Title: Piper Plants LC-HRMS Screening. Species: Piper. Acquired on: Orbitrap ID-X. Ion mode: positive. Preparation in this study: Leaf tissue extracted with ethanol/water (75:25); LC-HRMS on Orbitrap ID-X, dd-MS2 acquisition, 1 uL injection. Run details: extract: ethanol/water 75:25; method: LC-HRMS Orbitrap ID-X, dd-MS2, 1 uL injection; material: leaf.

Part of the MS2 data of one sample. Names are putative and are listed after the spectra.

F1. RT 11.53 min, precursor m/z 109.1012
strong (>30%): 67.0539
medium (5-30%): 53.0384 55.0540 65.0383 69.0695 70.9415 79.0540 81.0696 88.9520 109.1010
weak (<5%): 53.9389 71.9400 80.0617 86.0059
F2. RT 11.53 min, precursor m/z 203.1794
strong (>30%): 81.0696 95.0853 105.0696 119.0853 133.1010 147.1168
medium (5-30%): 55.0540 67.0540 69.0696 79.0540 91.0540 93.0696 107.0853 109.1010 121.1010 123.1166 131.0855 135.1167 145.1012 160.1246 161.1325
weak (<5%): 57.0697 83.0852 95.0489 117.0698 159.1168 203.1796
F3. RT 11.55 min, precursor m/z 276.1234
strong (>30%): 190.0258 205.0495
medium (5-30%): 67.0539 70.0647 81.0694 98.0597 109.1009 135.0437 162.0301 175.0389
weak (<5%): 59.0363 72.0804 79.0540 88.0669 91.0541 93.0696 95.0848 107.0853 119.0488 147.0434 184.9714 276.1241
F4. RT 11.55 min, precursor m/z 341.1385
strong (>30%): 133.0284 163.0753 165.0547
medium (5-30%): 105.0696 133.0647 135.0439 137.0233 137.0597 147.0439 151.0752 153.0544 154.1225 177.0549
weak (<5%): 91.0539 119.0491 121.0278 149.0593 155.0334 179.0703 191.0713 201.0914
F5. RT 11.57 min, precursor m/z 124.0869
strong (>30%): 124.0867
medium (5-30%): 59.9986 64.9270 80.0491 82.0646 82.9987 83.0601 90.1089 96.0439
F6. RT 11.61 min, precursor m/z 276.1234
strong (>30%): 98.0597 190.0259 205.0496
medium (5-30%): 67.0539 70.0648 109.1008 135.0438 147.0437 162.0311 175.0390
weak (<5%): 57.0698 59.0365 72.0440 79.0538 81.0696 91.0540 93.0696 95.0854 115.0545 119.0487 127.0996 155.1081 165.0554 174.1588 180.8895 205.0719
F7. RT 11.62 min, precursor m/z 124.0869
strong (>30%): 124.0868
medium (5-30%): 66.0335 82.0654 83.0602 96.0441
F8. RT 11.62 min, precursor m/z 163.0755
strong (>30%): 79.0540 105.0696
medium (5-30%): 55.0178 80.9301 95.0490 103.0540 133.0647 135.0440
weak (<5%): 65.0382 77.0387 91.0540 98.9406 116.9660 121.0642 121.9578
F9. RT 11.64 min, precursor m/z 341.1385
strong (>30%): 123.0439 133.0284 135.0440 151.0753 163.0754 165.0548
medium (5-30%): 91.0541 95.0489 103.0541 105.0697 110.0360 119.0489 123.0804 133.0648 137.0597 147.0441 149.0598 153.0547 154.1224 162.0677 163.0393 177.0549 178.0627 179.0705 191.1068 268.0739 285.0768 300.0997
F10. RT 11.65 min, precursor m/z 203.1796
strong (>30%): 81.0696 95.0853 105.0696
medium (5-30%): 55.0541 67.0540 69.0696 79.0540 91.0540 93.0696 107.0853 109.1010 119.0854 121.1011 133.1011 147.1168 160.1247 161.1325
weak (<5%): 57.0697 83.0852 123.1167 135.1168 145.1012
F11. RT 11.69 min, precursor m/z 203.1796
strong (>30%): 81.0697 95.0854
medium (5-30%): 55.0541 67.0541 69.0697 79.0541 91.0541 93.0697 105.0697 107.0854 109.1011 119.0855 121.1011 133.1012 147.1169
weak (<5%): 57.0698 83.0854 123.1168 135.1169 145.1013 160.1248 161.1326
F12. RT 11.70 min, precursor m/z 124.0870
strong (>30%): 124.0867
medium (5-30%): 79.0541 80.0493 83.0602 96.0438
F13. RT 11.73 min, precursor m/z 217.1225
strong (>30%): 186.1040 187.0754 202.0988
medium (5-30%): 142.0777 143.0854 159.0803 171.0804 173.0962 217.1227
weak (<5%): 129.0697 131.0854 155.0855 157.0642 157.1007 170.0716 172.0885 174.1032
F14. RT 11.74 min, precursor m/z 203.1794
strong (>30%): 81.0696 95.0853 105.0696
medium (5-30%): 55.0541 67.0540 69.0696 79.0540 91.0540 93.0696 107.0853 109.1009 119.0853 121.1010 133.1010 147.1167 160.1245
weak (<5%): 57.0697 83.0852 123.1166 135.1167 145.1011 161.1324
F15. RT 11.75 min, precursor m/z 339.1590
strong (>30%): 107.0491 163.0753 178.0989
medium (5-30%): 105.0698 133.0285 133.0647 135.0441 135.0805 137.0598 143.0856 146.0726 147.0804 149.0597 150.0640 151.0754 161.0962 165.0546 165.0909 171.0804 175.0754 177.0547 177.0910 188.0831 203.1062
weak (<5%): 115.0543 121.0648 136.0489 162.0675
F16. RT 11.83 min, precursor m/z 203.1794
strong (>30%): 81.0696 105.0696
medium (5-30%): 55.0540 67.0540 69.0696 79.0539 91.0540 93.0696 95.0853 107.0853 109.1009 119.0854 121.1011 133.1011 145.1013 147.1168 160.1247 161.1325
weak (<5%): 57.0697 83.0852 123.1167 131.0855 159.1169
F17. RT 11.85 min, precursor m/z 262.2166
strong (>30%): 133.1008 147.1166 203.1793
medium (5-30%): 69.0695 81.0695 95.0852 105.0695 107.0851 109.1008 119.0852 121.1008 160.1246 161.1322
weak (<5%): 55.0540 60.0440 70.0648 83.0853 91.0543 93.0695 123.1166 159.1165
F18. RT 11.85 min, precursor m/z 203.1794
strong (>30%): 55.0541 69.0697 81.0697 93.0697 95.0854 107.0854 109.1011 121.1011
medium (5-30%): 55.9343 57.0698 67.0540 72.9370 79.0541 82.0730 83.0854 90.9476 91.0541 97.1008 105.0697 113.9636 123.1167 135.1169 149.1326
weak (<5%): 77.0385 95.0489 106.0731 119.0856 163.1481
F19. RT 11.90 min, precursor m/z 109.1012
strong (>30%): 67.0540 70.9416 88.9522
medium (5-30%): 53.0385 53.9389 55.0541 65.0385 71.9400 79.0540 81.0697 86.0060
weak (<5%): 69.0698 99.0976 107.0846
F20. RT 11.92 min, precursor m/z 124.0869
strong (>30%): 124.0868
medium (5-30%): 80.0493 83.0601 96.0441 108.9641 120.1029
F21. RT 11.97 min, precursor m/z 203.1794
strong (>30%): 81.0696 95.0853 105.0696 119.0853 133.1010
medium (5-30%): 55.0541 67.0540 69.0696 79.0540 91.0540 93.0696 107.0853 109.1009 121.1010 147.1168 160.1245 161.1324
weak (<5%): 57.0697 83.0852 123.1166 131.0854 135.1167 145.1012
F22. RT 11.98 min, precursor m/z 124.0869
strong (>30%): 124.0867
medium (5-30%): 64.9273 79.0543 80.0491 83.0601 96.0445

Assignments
F1 (109.1012): Composition C8H13+; not identified further. Possibly formed in the source.
Fragment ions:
- 53.0384 = C4H5+ (C4H8 lost)
- 55.0540 = C4H7+ (C4H6 lost)
- 65.0383 = C5H5+ (C3H8 lost)
- 67.0539 = C5H7+ (C3H6 lost)
- 69.0695 = C5H9+ (C3H4 lost)
- 79.0540 = C6H7+ (C2H6 lost)
- 81.0696 = C6H9+ (C2H4 lost)
- 109.1010 = C8H13+ precursor
F2 (203.1794): Composition C15H23+; not identified further.
Fragment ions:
- 55.0540 = C4H7+
- 67.0540 = C5H7+
- 69.0696 = C5H9+
- 79.0540 = C6H7+
- 81.0696 = C6H9+
- 83.0852 = C6H11+
- 91.0540 = C7H7+
- 93.0696 = C7H9+
- 95.0853 = C7H11+
- 105.0696 = C8H9+ (C7H14 lost)
- 107.0853 = C8H11+ (C7H12 lost)
- 109.1010 = C8H13+ (C7H10 lost)
- 119.0853 = C9H11+ (C6H12 lost)
- 121.1010 = C9H13+ (C6H10 lost)
- 123.1166 = C9H15+ (C6H8 lost)
- 131.0855 = C10H11+ (C5H12 lost)
- 133.1010 = C10H13+ (C5H10 lost)
- 135.1167 = C10H15+ (C5H8 lost)
- 145.1012 = C11H13+ (C4H10 lost)
- 147.1168 = C11H15+ (C4H8 lost)
- 159.1168 = C12H15+ (C3H8 lost)
- 161.1325 = C12H17+ (C3H6 lost)
- 203.1796 = C15H23+ precursor
F3 (276.1234): Likely formula C15H17NO4 ([M+H]+, ion C15H18NO4+).
Ranked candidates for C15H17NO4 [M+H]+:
- 0.49 COc1cc2c(cc1C=CC(=O)N1CCCC1)OCO2
- 0.05 COc1cc(C=CC(=O)N2CCCC2)cc2c1OCO2
- 0.46 something else
Fragment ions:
- 67.0539 = C5H7+
- 70.0647 = C4H8N+
- 79.0540 = C6H7+
- 81.0694 = C6H9+
- 91.0541 = C7H7+
- 98.0597 = C5H8NO+
- 109.1009 = C8H13+
- 135.0437 = C8H7O2+
- 175.0389 = C10H7O3+
- 190.0258 = C10H6O4+•
- 205.0495 = C11H9O4+ (C4H9N lost)
- 276.1241 = C15H18NO4+ precursor
F4 (341.1385): Composition C20H21O5+; not identified further.
Fragment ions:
- 105.0696 = C8H9+
- 133.0284 = C8H5O2+
- 133.0647 = C9H9O+
- 135.0439 = C8H7O2+
- 137.0233 = C7H5O3+
- 137.0597 = C8H9O2+
- 147.0439 = C9H7O2+
- 149.0593 = C9H9O2+
- 151.0752 = C9H11O2+
- 153.0544 = C8H9O3+
- 155.0334 = C7H7O4+
- 163.0753 = C10H11O2+
- 165.0547 = C9H9O3+
- 177.0549 = C10H9O3+
F5 (124.0869): Composition C6H10N3+; not identified further.
Fragment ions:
- 80.0491 = C5H6N+ (CH4N2 lost)
- 82.0646 = C5H8N+ (CH2N2 lost)
- 83.0601 = C4H7N2+ (C2H3N lost)
- 124.0867 = C6H10N3+ precursor
F6 (276.1234): Composition C15H18NO4+; not identified further.
Fragment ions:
- 67.0539 = C5H7+
- 70.0648 = C4H8N+
- 98.0597 = C5H8NO+
- 109.1008 = C8H13+
- 135.0438 = C8H7O2+
- 147.0437 = C9H7O2+
- 175.0390 = C10H7O3+
- 190.0259 = C10H6O4+•
- 205.0496 = C11H9O4+ (C4H9N lost)
F7 (124.0869): Composition C6H10N3+; not identified further.
Fragment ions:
- 66.0335 = C4H4N+ (C2H6N2 lost)
- 82.0654 = C5H8N+ (CH2N2 lost)
- 83.0602 = C4H7N2+ (C2H3N lost)
- 124.0868 = C6H10N3+ precursor
F8 (163.0755): Composition C10H11O2+; not identified further. Possibly formed in the source.
Fragment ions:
- 55.0178 = C3H3O+
- 79.0540 = C6H7+ (C4H4O2 lost)
- 91.0540 = C7H7+ (C3H4O2 lost)
- 95.0490 = C6H7O+ (C4H4O lost)
- 103.0540 = C8H7+ (C2H4O2 lost)
- 105.0696 = C8H9+ (C2H2O2 lost)
- 133.0647 = C9H9O+ (CH2O lost)
- 135.0440 = C8H7O2+ (C2H4 lost)
F9 (341.1385): Composition C20H21O5+; not identified further.
Fragment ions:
- 91.0541 = C7H7+
- 95.0489 = C6H7O+
- 103.0541 = C8H7+
- 105.0697 = C8H9+
- 119.0489 = C8H7O+
- 123.0439 = C7H7O2+
- 123.0804 = C8H11O+
- 133.0284 = C8H5O2+
- 133.0648 = C9H9O+
- 135.0440 = C8H7O2+
- 137.0597 = C8H9O2+
- 147.0441 = C9H7O2+
- 149.0598 = C9H9O2+
- 151.0753 = C9H11O2+
- 153.0547 = C8H9O3+
- 162.0677 = C10H10O2+•
- 163.0393 = C9H7O3+
- 163.0754 = C10H11O2+
- 165.0548 = C9H9O3+
- 177.0549 = C10H9O3+
- 178.0627 = C10H10O3+•
- 179.0705 = C10H11O3+
- 191.1068 = C12H15O2+
F10 (203.1796): Composition C15H23+; not identified further.
Fragment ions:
- 55.0541 = C4H7+
- 67.0540 = C5H7+
- 69.0696 = C5H9+
- 79.0540 = C6H7+
- 81.0696 = C6H9+
- 91.0540 = C7H7+
- 93.0696 = C7H9+
- 95.0853 = C7H11+
- 105.0696 = C8H9+ (C7H14 lost)
- 107.0853 = C8H11+ (C7H12 lost)
- 109.1010 = C8H13+ (C7H10 lost)
- 119.0854 = C9H11+ (C6H12 lost)
- 121.1011 = C9H13+ (C6H10 lost)
- 133.1011 = C10H13+ (C5H10 lost)
- 145.1012 = C11H13+ (C4H10 lost)
- 147.1168 = C11H15+ (C4H8 lost)
- 161.1325 = C12H17+ (C3H6 lost)
F11 (203.1796): Composition C15H23+; not identified further.
Fragment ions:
- 55.0541 = C4H7+
- 67.0541 = C5H7+
- 69.0697 = C5H9+
- 79.0541 = C6H7+
- 81.0697 = C6H9+
- 91.0541 = C7H7+
- 93.0697 = C7H9+
- 95.0854 = C7H11+
- 105.0697 = C8H9+ (C7H14 lost)
- 107.0854 = C8H11+ (C7H12 lost)
- 109.1011 = C8H13+ (C7H10 lost)
- 119.0855 = C9H11+ (C6H12 lost)
- 121.1011 = C9H13+ (C6H10 lost)
- 133.1012 = C10H13+ (C5H10 lost)
- 145.1013 = C11H13+ (C4H10 lost)
- 147.1169 = C11H15+ (C4H8 lost)
- 161.1326 = C12H17+ (C3H6 lost)
F12 (124.0870): Composition C6H10N3+; not identified further.
Fragment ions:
- 80.0493 = C5H6N+ (CH4N2 lost)
- 83.0602 = C4H7N2+ (C2H3N lost)
- 124.0867 = C6H10N3+ precursor
F13 (217.1225): Composition C14H17O2+; not identified further. Possibly formed in the source.
Fragment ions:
- 131.0854 = C10H11+ (C4H6O2 lost)
- 142.0777 = C11H10+•
- 143.0854 = C11H11+ (C3H6O2 lost)
- 157.1007 = C12H13+ (C2H4O2 lost)
- 159.0803 = C11H11O+ (C3H6O lost)
- 171.0804 = C12H11O+ (C2H6O lost)
- 173.0962 = C12H13O+ (C2H4O lost)
- 186.1040 = C13H14O+•
- 187.0754 = C12H11O2+ (C2H6 lost)
- 202.0988 = C13H14O2+•
- 217.1227 = C14H17O2+ precursor
F14 (203.1794): Composition C15H23+; not identified further.
Fragment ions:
- 55.0541 = C4H7+
- 67.0540 = C5H7+
- 69.0696 = C5H9+
- 79.0540 = C6H7+
- 81.0696 = C6H9+
- 91.0540 = C7H7+
- 93.0696 = C7H9+
- 95.0853 = C7H11+
- 105.0696 = C8H9+ (C7H14 lost)
- 107.0853 = C8H11+ (C7H12 lost)
- 109.1009 = C8H13+ (C7H10 lost)
- 119.0853 = C9H11+ (C6H12 lost)
- 121.1010 = C9H13+ (C6H10 lost)
- 133.1010 = C10H13+ (C5H10 lost)
- 147.1167 = C11H15+ (C4H8 lost)
- 161.1324 = C12H17+ (C3H6 lost)
F15 (339.1590): Composition C21H23O4+; not identified further.
Fragment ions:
- 105.0698 = C8H9+
- 107.0491 = C7H7O+
- 115.0543 = C9H7+
- 121.0648 = C8H9O+
- 133.0285 = C8H5O2+
- 133.0647 = C9H9O+
- 135.0441 = C8H7O2+
- 135.0805 = C9H11O+
- 137.0598 = C8H9O2+
- 143.0856 = C11H11+
- 146.0726 = C10H10O+•
- 147.0804 = C10H11O+
- 149.0597 = C9H9O2+
- 151.0754 = C9H11O2+
- 161.0962 = C11H13O+
- 163.0753 = C10H11O2+
- 165.0546 = C9H9O3+
- 165.0909 = C10H13O2+
- 171.0804 = C12H11O+
- 175.0754 = C11H11O2+
- 177.0547 = C10H9O3+
- 177.0910 = C11H13O2+
- 178.0989 = C11H14O2+•
- 203.1062 = C13H15O2+
F16 (203.1794): Composition C15H23+; not identified further.
Fragment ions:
- 55.0540 = C4H7+
- 67.0540 = C5H7+
- 69.0696 = C5H9+
- 79.0539 = C6H7+
- 81.0696 = C6H9+
- 91.0540 = C7H7+
- 93.0696 = C7H9+
- 95.0853 = C7H11+
- 105.0696 = C8H9+ (C7H14 lost)
- 107.0853 = C8H11+ (C7H12 lost)
- 109.1009 = C8H13+ (C7H10 lost)
- 119.0854 = C9H11+ (C6H12 lost)
- 121.1011 = C9H13+ (C6H10 lost)
- 133.1011 = C10H13+ (C5H10 lost)
- 145.1013 = C11H13+ (C4H10 lost)
- 147.1168 = C11H15+ (C4H8 lost)
- 161.1325 = C12H17+ (C3H6 lost)
F17 (262.2166): Composition C17H28NO+; not identified further.
Fragment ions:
- 69.0695 = C5H9+
- 81.0695 = C6H9+
- 95.0852 = C7H11+
- 105.0695 = C8H9+
- 107.0851 = C8H11+
- 109.1008 = C8H13+
- 119.0852 = C9H11+
- 121.1008 = C9H13+
- 133.1008 = C10H13+
- 147.1166 = C11H15+
- 161.1322 = C12H17+
- 203.1793 = C15H23+ (C2H5NO lost)
F18 (203.1794): Composition C15H23+; not identified further.
Fragment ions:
- 55.0541 = C4H7+
- 57.0698 = C4H9+
- 67.0540 = C5H7+
- 69.0697 = C5H9+
- 79.0541 = C6H7+
- 81.0697 = C6H9+
- 83.0854 = C6H11+
- 91.0541 = C7H7+
- 93.0697 = C7H9+
- 95.0854 = C7H11+
- 97.1008 = C7H13+
- 105.0697 = C8H9+ (C7H14 lost)
- 107.0854 = C8H11+ (C7H12 lost)
- 109.1011 = C8H13+ (C7H10 lost)
- 121.1011 = C9H13+ (C6H10 lost)
- 123.1167 = C9H15+ (C6H8 lost)
- 135.1169 = C10H15+ (C5H8 lost)
- 149.1326 = C11H17+ (C4H6 lost)
F19 (109.1012): Composition C8H13+; not identified further.
Fragment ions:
- 53.0385 = C4H5+ (C4H8 lost)
- 55.0541 = C4H7+ (C4H6 lost)
- 65.0385 = C5H5+ (C3H8 lost)
- 67.0540 = C5H7+ (C3H6 lost)
- 79.0540 = C6H7+ (C2H6 lost)
- 81.0697 = C6H9+ (C2H4 lost)
F20 (124.0869): Composition C6H10N3+; not identified further.
Fragment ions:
- 80.0493 = C5H6N+ (CH4N2 lost)
- 83.0601 = C4H7N2+ (C2H3N lost)
- 124.0868 = C6H10N3+ precursor
F21 (203.1794): Composition C15H23+; not identified further.
Fragment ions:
- 55.0541 = C4H7+
- 67.0540 = C5H7+
- 69.0696 = C5H9+
- 79.0540 = C6H7+
- 81.0696 = C6H9+
- 91.0540 = C7H7+
- 93.0696 = C7H9+
- 95.0853 = C7H11+
- 105.0696 = C8H9+ (C7H14 lost)
- 107.0853 = C8H11+ (C7H12 lost)
- 109.1009 = C8H13+ (C7H10 lost)
- 119.0853 = C9H11+ (C6H12 lost)
- 121.1010 = C9H13+ (C6H10 lost)
- 133.1010 = C10H13+ (C5H10 lost)
- 145.1012 = C11H13+ (C4H10 lost)
- 147.1168 = C11H15+ (C4H8 lost)
- 161.1324 = C12H17+ (C3H6 lost)
F22 (124.0869): Composition C6H10N3+; not identified further.
Fragment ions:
- 80.0491 = C5H6N+ (CH4N2 lost)
- 83.0601 = C4H7N2+ (C2H3N lost)
- 124.0867 = C6H10N3+ precursor
